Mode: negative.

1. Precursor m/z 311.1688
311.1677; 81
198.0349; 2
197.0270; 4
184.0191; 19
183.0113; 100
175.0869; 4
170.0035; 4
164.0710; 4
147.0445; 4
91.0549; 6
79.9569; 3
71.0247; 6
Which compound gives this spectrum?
Likely formula C17H28O3S ([M-H]-, ion C17H27O3S-). Likely class: Benzene and substituted derivatives. tR 4.3 min. Collision energy 35.
Candidates for C17H28O3S [M-H]-, with the chance of each: 4-undecan-6-ylbenzenesulfonic acid, CCCCCC(CCCCC)c1ccc(S(=O)(=O)O)cc1 (0.04); 4-undecan-2-ylbenzenesulfonic acid, CCCCCCCCCC(C)c1ccc(S(=O)(=O)O)cc1 (0.04); 4-undecan-3-ylbenzenesulfonic acid, CCCCCCCCC(CC)c1ccc(S(=O)(=O)O)cc1 (0.03); C11-LAS, CCCCCCC(CCCC)c1ccc(S(=O)(=O)O)cc1 (0.03); something else (0.86)

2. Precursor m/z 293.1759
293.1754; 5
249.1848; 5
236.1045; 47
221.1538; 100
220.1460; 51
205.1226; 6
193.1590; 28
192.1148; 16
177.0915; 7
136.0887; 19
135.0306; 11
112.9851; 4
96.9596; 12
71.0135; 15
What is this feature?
Assigned ions: 249.1848 C16H25O2-, 221.1538 C14H21O2-, 205.1226 C13H17O2-, 193.1590 C13H21O-, 177.0915 C11H13O2-, 71.0135 C3H3O2-. Ion formula C17H25O4-; adduct and structure open. Likely class: Prenol lipids. tR 4.3 min. Collision energy 35.

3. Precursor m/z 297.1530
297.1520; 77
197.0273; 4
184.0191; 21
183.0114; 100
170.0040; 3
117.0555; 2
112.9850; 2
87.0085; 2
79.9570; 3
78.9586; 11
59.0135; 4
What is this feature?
Main product ions: 197.0273 C9H9O3S-, 183.0114 C8H7O3S-. Likely formula C16H26O3S ([M-H]-, ion C16H25O3S-). Likely class: Benzene and substituted derivatives. tR 4.3 min. Collision energy 35.
Candidates for C16H26O3S [M-H]-, with the chance of each: 4-decan-3-ylbenzenesulfonic acid, CCCCCCCC(CC)c1ccc(S(=O)(=O)O)cc1 (0.12); 4-decan-2-ylbenzenesulfonic acid, CCCCCCCCC(C)c1ccc(S(=O)(=O)O)cc1 (0.07); 4-decylbenzenesulfonic acid, CCCCCCCCCCc1ccc(S(=O)(=O)O)cc1 (0.05); 4-decan-5-ylbenzenesulfonic acid, CCCCCC(CCCC)c1ccc(S(=O)(=O)O)cc1 (0.04); C10-LAS, CCCCCCC(CCC)c1ccc(S(=O)(=O)O)cc1 (0.04); something else (0.68)

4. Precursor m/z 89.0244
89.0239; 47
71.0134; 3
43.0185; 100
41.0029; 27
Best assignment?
Ion formula C3H5O3-; adduct and structure open. tR 4.3 min. Collision energy 35.

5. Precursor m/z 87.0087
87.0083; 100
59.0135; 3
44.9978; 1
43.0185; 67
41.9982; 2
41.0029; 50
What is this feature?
Fragments: 59.0135 C2H3O2-, 43.0185 C2H3O-, 41.0029 C2HO-. Ion formula C3H3O3-; adduct and structure open. Possibly formed in the source. tR 4.3 min. Collision energy 35.

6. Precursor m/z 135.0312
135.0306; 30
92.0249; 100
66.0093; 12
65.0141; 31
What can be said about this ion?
Assigned ions: 92.0249 C4H2N3-, 65.0141 C3HN2-. Ion formula C5H3N4O-; adduct and structure open. Likely class: Imidazopyrimidines. tR 4.3 min. Collision energy 35.

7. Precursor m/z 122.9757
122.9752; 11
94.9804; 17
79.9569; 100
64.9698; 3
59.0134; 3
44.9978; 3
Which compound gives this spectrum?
Likely formula C2H4O4S ([M-H]-, ion C2H3O4S-). Likely class: Organic sulfonic acids and derivatives. tR 4.3 min. Collision energy 35.
Candidates for C2H4O4S [M-H]-, with the chance of each: Sulfoacetaldehyde, O=CCS(=O)(=O)O (0.48); oxirane-2-sulfonic acid, O=S(=O)(O)C1CO1 (0.04); something else (0.48)

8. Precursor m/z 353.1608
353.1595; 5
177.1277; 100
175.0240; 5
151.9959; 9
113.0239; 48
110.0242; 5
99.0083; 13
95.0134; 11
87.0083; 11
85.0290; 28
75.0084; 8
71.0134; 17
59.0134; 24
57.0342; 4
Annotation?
Main product ions: 177.1277 C12H17O-, 113.0239 C5H5O3-. Likely formula C18H26O7 ([M-H]-, ion C18H25O7-). Likely class: Organooxygen compounds. tR 4.3 min. Collision energy 35.
Candidates for C18H26O7 [M-H]-, with the chance of each: Propofol .beta.-Glucuronide, CC(C)c1cccc(C(C)C)c1OC1OC(C(=O)O)C(O)C(O)C1O (0.50); CCCCCCc1ccc(OC2OC(C(=O)O)C(O)C(O)C2O)cc1 (in silico) (0.03); something else (0.47)

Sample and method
Organism or sample type: Homo sapiens
MS platform: Thermo Orbitrap Fusion Lumos Tribrid
Study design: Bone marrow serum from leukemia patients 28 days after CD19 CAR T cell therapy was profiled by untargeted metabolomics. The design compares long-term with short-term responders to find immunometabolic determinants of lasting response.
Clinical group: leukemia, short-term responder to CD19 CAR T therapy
Method: HILIC negative
Time: day 28 after CAR T infusion
Material: bone marrow serum
Treatment: CD19 CAR T cell therapy
Data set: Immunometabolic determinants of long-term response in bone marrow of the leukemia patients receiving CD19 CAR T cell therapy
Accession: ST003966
